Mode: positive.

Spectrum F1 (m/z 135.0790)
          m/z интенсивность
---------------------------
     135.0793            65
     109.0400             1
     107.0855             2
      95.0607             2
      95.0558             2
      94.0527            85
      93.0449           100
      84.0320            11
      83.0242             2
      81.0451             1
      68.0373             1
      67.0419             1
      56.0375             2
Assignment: Unassigned. Eluted at 13 s.

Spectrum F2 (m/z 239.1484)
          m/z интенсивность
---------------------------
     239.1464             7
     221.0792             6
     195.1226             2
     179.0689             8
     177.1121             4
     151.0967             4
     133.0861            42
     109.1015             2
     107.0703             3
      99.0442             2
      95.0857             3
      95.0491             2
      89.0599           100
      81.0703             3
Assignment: Composition C10H23O6+; not identified further. May be an in-source fragment. Eluted at 42 s.
Peak assignments: 239.1464 C10H23O6+ (precursor); 89.0599 C4H9O2+

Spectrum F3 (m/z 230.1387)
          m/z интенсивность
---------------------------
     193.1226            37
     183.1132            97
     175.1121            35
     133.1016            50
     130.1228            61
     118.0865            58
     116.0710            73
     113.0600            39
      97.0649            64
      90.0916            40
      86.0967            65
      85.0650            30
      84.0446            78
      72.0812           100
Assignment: Composition C11H20NO4+; not identified further. Eluted at 60 s.
Peak assignments: 130.1228 C7H16NO+; 118.0865 C5H12NO2+; 116.0710 C5H10NO2+; 113.0600 C6H9O2+; 97.0649 C6H9O+; 90.0916 C4H12NO+; 86.0967 C5H12N+; 85.0650 C5H9O+; 84.0446 C4H6NO+; 72.0812 C4H10N+

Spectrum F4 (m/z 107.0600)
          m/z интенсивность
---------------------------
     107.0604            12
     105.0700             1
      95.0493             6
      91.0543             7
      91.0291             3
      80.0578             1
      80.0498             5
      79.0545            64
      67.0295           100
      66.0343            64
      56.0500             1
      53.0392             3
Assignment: Composition C6H7N2+; not identified further. Eluted at 20 s.
Peak assignments: 107.0604 C6H7N2+ (precursor); 80.0498 C5H6N+; 67.0295 C3H3N2+; 66.0343 C4H4N+

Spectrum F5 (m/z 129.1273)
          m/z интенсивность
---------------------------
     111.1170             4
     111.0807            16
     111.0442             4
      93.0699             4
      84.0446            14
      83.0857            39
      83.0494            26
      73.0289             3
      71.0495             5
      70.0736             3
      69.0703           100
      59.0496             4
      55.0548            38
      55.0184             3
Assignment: C8H17O+; most likely C8H16O as [M+H]+. No structure assigned. Eluted at 7 s.
Peak assignments: 83.0857 C6H11+; 71.0495 C4H7O+; 69.0703 C5H9+; 55.0548 C4H7+
Candidates for C8H16O [M+H]+, with the chance of each: 1-Octen-3-ol, C=CC(O)CCCCC, p=0.11; 3,4-dimethylhexanal, CCC(C)C(C)CC=O, p=0.03; something else, p=0.86

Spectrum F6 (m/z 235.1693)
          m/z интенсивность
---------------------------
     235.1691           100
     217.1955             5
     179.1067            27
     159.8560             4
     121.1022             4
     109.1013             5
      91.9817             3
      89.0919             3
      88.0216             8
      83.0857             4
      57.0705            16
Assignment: C15H23O2+; most likely C15H22O2 as [M+H]+. No structure assigned. Eluted at 28 s.
Peak assignments: 235.1691 C15H23O2+ (precursor); 179.1067 C11H15O2+; 109.1013 C8H13+; 83.0857 C6H11+; 57.0705 C4H9+
Candidates for C15H22O2 [M+H]+, with the chance of each: 3,5-Ditert-butyl-4-hydroxybenzaldehyde, CC(C)(C)c1cc(C=O)cc(C(C)(C)C)c1O, p=0.38; 3,5-Di-tert-butylsalicylaldehyde, CC(C)(C)c1cc(C=O)c(O)c(C(C)(C)C)c1, p=0.06; something else, p=0.56

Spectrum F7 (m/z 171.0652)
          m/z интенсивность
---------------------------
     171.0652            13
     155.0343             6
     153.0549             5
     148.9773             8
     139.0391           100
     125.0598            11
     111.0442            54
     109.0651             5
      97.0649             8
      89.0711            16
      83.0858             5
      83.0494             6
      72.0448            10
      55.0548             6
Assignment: Composition C8H11O4+; not identified further. Eluted at 60 s.
Peak assignments: 171.0652 C8H11O4+ (precursor); 155.0343 C7H7O4+; 153.0549 C8H9O3+; 139.0391 C7H7O3+; 125.0598 C7H9O2+; 111.0442 C6H7O2+; 109.0651 C7H9O+; 97.0649 C6H9O+; 83.0858 C6H11+; 83.0494 C5H7O+; 55.0548 C4H7+

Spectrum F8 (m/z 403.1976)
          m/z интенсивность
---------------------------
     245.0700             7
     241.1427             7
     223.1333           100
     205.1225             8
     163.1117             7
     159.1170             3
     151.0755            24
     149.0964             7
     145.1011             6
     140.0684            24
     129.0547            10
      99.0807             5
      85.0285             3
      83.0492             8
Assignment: C19H31O9+; most likely C19H30O9 as [M+H]+. No structure assigned. Eluted at 60 s.
Peak assignments: 241.1427 C13H21O4+; 223.1333 C13H19O3+; 205.1225 C13H17O2+; 163.1117 C11H15O+; 151.0755 C9H11O2+; 149.0964 C10H13O+; 145.1011 C11H13+; 129.0547 C6H9O3+; 99.0807 C6H11O+; 83.0492 C5H7O+

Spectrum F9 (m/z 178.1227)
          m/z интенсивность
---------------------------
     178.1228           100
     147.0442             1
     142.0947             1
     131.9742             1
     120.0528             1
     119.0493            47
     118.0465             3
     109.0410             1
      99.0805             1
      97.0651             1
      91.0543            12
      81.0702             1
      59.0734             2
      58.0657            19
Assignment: Composition C11H16NO+; not identified further. Eluted at 56 s.
Peak assignments: 178.1228 C11H16NO+ (precursor); 119.0493 C8H7O+; 91.0543 C7H7+; 58.0657 C3H8N+
Candidates for C11H16NO [M]+, with the chance of each: (3-formylphenyl)methyl-trimethylazanium, C[N+](C)(C)Cc1cccc(C=O)c1, p=0.30; (2-formylphenyl)methyl-trimethylazanium, C[N+](C)(C)Cc1ccccc1C=O, p=0.27; trimethyl(phenacyl)azanium, C[N+](C)(C)CC(=O)c1ccccc1, p=0.16; (4-formylphenyl)methyl-trimethylazanium, C[N+](C)(C)Cc1ccc(C=O)cc1, p=0.04; something else, p=0.23

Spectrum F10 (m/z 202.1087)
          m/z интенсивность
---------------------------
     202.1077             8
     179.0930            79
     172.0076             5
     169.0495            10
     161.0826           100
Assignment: Composition C10H12N5+; not identified further. Eluted at 24 s.
Peak assignments: 202.1077 C10H12N5+ (precursor); 161.0826 C8H9N4+

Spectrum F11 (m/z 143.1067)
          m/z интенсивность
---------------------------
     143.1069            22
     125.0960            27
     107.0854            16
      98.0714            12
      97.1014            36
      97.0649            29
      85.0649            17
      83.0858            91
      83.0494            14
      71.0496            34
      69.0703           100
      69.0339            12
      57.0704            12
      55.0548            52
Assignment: C8H15O2+; most likely C8H14O2 as [M+H]+. No structure assigned. Eluted at 25 s.
Peak assignments: 143.1069 C8H15O2+ (precursor); 107.0854 C8H11+; 97.1014 C7H13+; 97.0649 C6H9O+; 85.0649 C5H9O+; 83.0858 C6H11+; 83.0494 C5H7O+; 71.0496 C4H7O+; 69.0703 C5H9+; 69.0339 C4H5O+; 57.0704 C4H9+; 55.0548 C4H7+
Candidates for C8H14O2 [M+H]+, with the chance of each: CCCC1CCCC(=O)O1, p=0.10; something else, p=0.90

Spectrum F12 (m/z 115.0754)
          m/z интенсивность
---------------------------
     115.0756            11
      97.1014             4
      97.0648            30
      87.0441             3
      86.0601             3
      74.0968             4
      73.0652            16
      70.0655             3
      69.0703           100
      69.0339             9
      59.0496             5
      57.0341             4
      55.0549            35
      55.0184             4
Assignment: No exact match. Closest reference: Mevalolactone, CC1(O)CCOC(=O)C1 ([M+H]+ 131.0703), shifted by -15.9949 (-O). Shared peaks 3, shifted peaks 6. So [M+H]+ of C6H10O2. Probably one oxygen fewer (a deoxy form); the site is not known. The formula is firmer than the structure. Eluted at 16 s.
Peak assignments: 115.0756 C6H11O2+ (precursor); 97.0648 C6H9O+; 87.0441 C4H7O2+; 73.0652 C4H9O+; 69.0703 C5H9+; 69.0339 C4H5O+; 59.0496 C3H7O+; 55.0549 C4H7+

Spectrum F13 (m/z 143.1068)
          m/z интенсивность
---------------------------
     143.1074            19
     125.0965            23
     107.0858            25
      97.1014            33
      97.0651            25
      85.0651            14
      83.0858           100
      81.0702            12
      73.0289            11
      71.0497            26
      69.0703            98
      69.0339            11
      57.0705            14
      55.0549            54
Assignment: C8H15O2+; most likely C8H14O2 as [M+H]+. No structure assigned. Eluted at 4 s.
Peak assignments: 143.1074 C8H15O2+ (precursor); 107.0858 C8H11+; 97.1014 C7H13+; 97.0651 C6H9O+; 85.0651 C5H9O+; 83.0858 C6H11+; 81.0702 C6H9+; 73.0289 C3H5O2+; 71.0497 C4H7O+; 69.0703 C5H9+; 69.0339 C4H5O+; 57.0705 C4H9+; 55.0549 C4H7+
Candidates for C8H14O2 [M+H]+, with the chance of each: CCCC1CCCC(=O)O1, p=0.10; something else, p=0.90

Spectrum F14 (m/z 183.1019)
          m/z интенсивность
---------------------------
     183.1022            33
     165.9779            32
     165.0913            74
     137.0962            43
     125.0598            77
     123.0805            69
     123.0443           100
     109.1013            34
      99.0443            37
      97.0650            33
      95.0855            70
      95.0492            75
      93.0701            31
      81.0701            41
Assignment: Composition C10H15O3+; not identified further. Eluted at 15 s.
Peak assignments: 183.1022 C10H15O3+ (precursor); 165.0913 C10H13O2+; 137.0962 C9H13O+; 125.0598 C7H9O2+; 123.0443 C7H7O2+; 109.1013 C8H13+; 99.0443 C5H7O2+; 97.0650 C6H9O+; 95.0855 C7H11+; 95.0492 C6H7O+; 93.0701 C7H9+; 81.0701 C6H9+

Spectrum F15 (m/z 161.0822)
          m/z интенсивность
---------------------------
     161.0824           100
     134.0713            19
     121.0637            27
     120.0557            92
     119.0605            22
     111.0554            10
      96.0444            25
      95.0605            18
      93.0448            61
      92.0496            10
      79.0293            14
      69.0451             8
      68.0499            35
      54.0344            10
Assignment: Composition C8H9N4+; not identified further. Eluted at 23 s.
Peak assignments: 161.0824 C8H9N4+ (precursor); 134.0713 C7H8N3+; 121.0637 C6H7N3+•; 120.0557 C6H6N3+; 119.0605 C7H7N2+; 95.0605 C5H7N2+; 93.0448 C5H5N2+; 92.0496 C6H6N+; 79.0293 C4H3N2+; 69.0451 C3H5N2+; 68.0499 C4H6N+; 54.0344 C3H4N+

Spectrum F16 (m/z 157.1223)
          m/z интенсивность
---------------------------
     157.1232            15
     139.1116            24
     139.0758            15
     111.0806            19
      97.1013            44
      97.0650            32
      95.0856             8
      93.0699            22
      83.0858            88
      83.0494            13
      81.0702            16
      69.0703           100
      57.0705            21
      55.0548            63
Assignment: C9H17O2+; most likely C9H16O2 as [M+H]+. No structure assigned. Eluted at 28 s.
Peak assignments: 157.1232 C9H17O2+ (precursor); 139.1116 C9H15O+; 111.0806 C7H11O+; 97.1013 C7H13+; 97.0650 C6H9O+; 95.0856 C7H11+; 93.0699 C7H9+; 83.0858 C6H11+; 83.0494 C5H7O+; 81.0702 C6H9+; 69.0703 C5H9+; 57.0705 C4H9+; 55.0548 C4H7+
Candidates for C9H16O2 [M+H]+, with the chance of each: Hept-trans-2-en-1-yl acetate, CCCCC=CCOC(C)=O, p=0.07; hex-2-en-1-yl propanoate, CCCC=CCOC(=O)CC, p=0.06; Delta-nonalactone, CCCCC1CCCC(=O)O1, p=0.04; Allyl hexanoate, C=CCOC(=O)CCCCC, p=0.03; something else, p=0.80

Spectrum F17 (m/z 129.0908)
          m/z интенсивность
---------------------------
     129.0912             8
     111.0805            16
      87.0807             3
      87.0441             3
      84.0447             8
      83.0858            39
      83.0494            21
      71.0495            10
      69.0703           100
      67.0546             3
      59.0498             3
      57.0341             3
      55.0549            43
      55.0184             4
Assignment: C7H13O2+; most likely C7H12O2 as [M+H]+. No structure assigned. Eluted at 10 s.
Peak assignments: 129.0912 C7H13O2+ (precursor); 111.0805 C7H11O+; 83.0858 C6H11+; 83.0494 C5H7O+; 71.0495 C4H7O+; 69.0703 C5H9+; 55.0549 C4H7+; 55.0184 C3H3O+

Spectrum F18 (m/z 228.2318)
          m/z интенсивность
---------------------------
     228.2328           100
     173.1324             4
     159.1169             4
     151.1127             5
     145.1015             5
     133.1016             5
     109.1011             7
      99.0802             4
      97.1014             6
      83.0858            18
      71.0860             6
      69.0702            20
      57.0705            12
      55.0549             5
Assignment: Composition C14H30NO+; not identified further. Eluted at 9 s.
Peak assignments: 228.2328 C14H30NO+ (precursor); 109.1011 C8H13+; 99.0802 C6H11O+; 97.1014 C7H13+; 83.0858 C6H11+; 71.0860 C5H11+; 69.0702 C5H9+; 57.0705 C4H9+; 55.0549 C4H7+

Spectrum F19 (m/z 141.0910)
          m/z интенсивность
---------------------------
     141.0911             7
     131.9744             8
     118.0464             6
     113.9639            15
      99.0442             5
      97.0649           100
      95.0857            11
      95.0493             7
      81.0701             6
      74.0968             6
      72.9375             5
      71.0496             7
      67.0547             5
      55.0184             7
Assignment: Composition C8H13O2+; not identified further. Eluted at 47 s.
Peak assignments: 141.0911 C8H13O2+ (precursor); 99.0442 C5H7O2+; 97.0649 C6H9O+; 95.0857 C7H11+; 95.0493 C6H7O+; 81.0701 C6H9+; 71.0496 C4H7O+; 67.0547 C5H7+; 55.0184 C3H3O+
Candidates for C8H12O2 [M+H]+, with the chance of each: ethenyl hex-2-enoate, C=COC(=O)C=CCCC, p=0.23; 6-ethenoxyhex-1-en-3-one, C=COCCCC(=O)C=C, p=0.07; CCCC=CC(=O)CC=O (in silico), p=0.05; 5-oxooct-6-enal, CC=CC(=O)CCCC=O, p=0.04; ethenyl 4-methylpent-2-enoate, C=COC(=O)C=CC(C)C, p=0.04; something else, p=0.57

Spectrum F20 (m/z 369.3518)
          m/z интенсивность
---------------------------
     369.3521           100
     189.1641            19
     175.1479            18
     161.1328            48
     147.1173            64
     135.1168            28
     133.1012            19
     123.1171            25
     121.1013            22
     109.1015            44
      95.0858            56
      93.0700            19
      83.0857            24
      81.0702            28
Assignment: Composition C27H45+; not identified further. Eluted at 4 s.
Peak assignments: 369.3521 C27H45+ (precursor); 189.1641 C14H21+; 175.1479 C13H19+; 161.1328 C12H17+; 147.1173 C11H15+; 135.1168 C10H15+; 123.1171 C9H15+; 109.1015 C8H13+; 95.0858 C7H11+; 93.0700 C7H9+; 83.0857 C6H11+; 81.0702 C6H9+

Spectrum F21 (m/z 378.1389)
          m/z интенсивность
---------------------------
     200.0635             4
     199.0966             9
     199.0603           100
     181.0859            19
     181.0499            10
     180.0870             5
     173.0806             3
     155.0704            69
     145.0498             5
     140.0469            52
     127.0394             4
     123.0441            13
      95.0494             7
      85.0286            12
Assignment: [M+NH4]+ of C15H20O10: Glucosyringic acid, COc1cc(C(=O)O)cc(OC)c1OC1OC(CO)C(O)C(O)C1O, or an isomer much like it. Eluted at 63 s.
Peak assignments: 199.0966 C10H15O4+; 199.0603 C9H11O5+; 181.0859 C10H13O3+; 181.0499 C9H9O4+; 180.0870 C6H14NO5+; 155.0704 C8H11O3+; 145.0498 C6H9O4+; 140.0469 C7H8O3+•; 123.0441 C7H7O2+; 95.0494 C6H7O+; 85.0286 C4H5O2+
Candidates for C15H20O10 [M+NH4]+, with the chance of each: Glucosyringic acid, COc1cc(C(=O)O)cc(OC)c1OC1OC(CO)C(O)C(O)C1O, p=0.40; Benzoic acid + 1O, 2MeO, O-Hex, COc1cc(C(=O)OC2OC(CO)C(O)C(O)C2O)cc(OC)c1O, p=0.12; something else, p=0.48

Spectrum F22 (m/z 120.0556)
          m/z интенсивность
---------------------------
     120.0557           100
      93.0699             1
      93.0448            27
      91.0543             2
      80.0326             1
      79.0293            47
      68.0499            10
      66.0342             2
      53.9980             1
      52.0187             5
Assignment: Composition C6H6N3+; not identified further. Eluted at 24 s.
Peak assignments: 120.0557 C6H6N3+ (precursor); 93.0448 C5H5N2+; 79.0293 C4H3N2+; 66.0342 C4H4N+; 52.0187 C3H2N+

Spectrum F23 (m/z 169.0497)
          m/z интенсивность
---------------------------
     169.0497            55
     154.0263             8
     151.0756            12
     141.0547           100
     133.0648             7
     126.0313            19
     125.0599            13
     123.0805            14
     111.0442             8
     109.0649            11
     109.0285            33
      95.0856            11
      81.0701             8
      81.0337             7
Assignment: C8H9O4+; most likely C8H8O4 as [M+H]+. No structure assigned. Eluted at 61 s.
Peak assignments: 169.0497 C8H9O4+ (precursor); 141.0547 C7H9O3+; 126.0313 C6H6O3+•; 125.0599 C7H9O2+; 111.0442 C6H7O2+; 109.0285 C6H5O2+; 81.0701 C6H9+; 81.0337 C5H5O+
Candidates for C8H8O4 [M+H]+, with the chance of each: 2,6-Dimethoxyquinone, COC1=CC(=O)C=C(OC)C1=O, p=0.18; 2,5-Dimethoxy-1,4-benzoquinone, COC1=CC(=O)C(OC)=CC1=O, p=0.14; 4,5-dimethoxycyclohexa-3,5-diene-1,2-dione, COC1=CC(=O)C(=O)C=C1OC, p=0.05; 3,5-dimethoxycyclohexa-3,5-diene-1,2-dione, COC1=CC(=O)C(=O)C(OC)=C1, p=0.04; something else, p=0.59

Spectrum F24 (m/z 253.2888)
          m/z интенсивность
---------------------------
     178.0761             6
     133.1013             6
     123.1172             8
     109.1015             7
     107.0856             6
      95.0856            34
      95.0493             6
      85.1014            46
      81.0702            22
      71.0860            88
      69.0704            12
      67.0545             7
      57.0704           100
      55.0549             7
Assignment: Composition C18H37+; not identified further. Eluted at 7 s.
Peak assignments: 85.1014 C6H13+; 71.0860 C5H11+; 69.0704 C5H9+; 57.0704 C4H9+; 55.0549 C4H7+

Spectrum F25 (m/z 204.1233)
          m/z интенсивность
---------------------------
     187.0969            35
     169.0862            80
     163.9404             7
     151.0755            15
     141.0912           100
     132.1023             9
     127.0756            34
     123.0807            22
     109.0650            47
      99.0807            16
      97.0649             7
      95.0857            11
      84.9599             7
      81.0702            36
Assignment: Composition C9H18NO4+; not identified further. Eluted at 38 s.
Peak assignments: 187.0969 C9H15O4+; 169.0862 C9H13O3+; 151.0755 C9H11O2+; 141.0912 C8H13O2+; 127.0756 C7H11O2+; 109.0650 C7H9O+; 99.0807 C6H11O+; 97.0649 C6H9O+; 95.0857 C7H11+; 81.0702 C6H9+

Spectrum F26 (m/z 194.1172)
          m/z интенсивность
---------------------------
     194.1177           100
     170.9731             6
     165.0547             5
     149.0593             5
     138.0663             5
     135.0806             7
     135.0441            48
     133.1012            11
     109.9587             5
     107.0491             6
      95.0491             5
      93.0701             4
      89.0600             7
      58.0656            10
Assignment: Composition C11H16NO2+; not identified further. Eluted at 62 s.
Peak assignments: 194.1177 C11H16NO2+ (precursor); 149.0593 C9H9O2+; 135.0441 C8H7O2+; 107.0491 C7H7O+; 95.0491 C6H7O+; 93.0701 C7H9+; 58.0656 C3H8N+

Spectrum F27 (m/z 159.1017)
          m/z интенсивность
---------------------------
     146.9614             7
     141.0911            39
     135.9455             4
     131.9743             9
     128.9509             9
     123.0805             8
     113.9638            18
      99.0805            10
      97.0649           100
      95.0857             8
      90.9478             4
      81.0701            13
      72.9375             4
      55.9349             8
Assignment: C8H15O3+; most likely C8H14O3 as [M+H]+. No structure assigned. Eluted at 62 s.
Peak assignments: 141.0911 C8H13O2+; 99.0805 C6H11O+; 97.0649 C6H9O+; 95.0857 C7H11+; 81.0701 C6H9+

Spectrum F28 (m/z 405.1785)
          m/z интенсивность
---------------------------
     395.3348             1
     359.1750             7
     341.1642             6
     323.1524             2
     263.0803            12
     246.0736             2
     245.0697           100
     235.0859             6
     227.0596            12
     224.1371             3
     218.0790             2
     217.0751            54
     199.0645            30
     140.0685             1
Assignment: Unassigned. Eluted at 56 s.

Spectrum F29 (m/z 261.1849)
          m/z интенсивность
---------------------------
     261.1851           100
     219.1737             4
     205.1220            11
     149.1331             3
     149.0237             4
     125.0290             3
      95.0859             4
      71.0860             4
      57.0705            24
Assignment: Composition C17H25O2+; not identified further. Eluted at 16 s.
Peak assignments: 261.1851 C17H25O2+ (precursor); 219.1737 C15H23O+; 205.1220 C13H17O2+; 149.1331 C11H17+; 95.0859 C7H11+; 71.0860 C5H11+; 57.0705 C4H9+
Candidates for C17H24O2 [M+H]+, with the chance of each: 1-(3,5-ditert-butyl-4-hydroxyphenyl)prop-2-en-1-one, C=CC(=O)c1cc(C(C)(C)C)c(O)c(C(C)(C)C)c1, p=0.08; 6,8-ditert-butyl-3,4-dihydrochromen-2-one, CC(C)(C)c1cc2c(c(C(C)(C)C)c1)OC(=O)CC2, p=0.03; CC(=O)c1cc(C(C)(C)C)c(C=O)c(C(C)(C)C)c1 (in silico), p=0.03; something else, p=0.86

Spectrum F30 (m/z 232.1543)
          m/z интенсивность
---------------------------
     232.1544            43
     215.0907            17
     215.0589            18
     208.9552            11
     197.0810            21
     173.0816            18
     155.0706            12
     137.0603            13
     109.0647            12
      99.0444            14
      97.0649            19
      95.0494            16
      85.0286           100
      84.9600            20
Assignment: Lipid: CAR 4:0 (C11H21NO4, [M+H]+). Eluted at 39 s.
Peak assignments: 232.1544 C11H22NO4+ (precursor); 173.0816 C8H13O4+; 155.0706 C8H11O3+; 137.0603 C8H9O2+; 109.0647 C7H9O+; 99.0444 C5H7O2+; 97.0649 C6H9O+; 95.0494 C6H7O+; 85.0286 C4H5O2+

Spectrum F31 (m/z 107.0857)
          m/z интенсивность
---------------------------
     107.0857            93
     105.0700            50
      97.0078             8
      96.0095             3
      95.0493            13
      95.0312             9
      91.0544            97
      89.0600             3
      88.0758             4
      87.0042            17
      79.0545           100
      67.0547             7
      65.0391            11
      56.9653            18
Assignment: Composition C8H11+; not identified further. May be an in-source fragment. Eluted at 49 s.
Peak assignments: 107.0857 C8H11+ (precursor); 91.0544 C7H7+; 79.0545 C6H7+; 67.0547 C5H7+; 65.0391 C5H5+

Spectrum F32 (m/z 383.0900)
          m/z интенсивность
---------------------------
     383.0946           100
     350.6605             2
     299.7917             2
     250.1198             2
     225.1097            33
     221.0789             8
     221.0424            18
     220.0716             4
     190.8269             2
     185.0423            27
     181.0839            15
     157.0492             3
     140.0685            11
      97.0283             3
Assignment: Not annotated. Eluted at 64 s.

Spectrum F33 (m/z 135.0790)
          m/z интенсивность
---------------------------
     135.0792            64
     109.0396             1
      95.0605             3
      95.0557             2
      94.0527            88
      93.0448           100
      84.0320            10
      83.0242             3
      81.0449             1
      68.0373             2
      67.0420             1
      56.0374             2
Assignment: No annotation. Eluted at 23 s.

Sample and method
Organism or sample type: Homo sapiens
Mass spectrometer: Q Exactive
Extract: ethanol-water (9:1)
Material: nasal cavity
Method: C18 positive ESI, Q Exactive
Clinical group: healthy
Title: Amerindians UrbanizationGradient
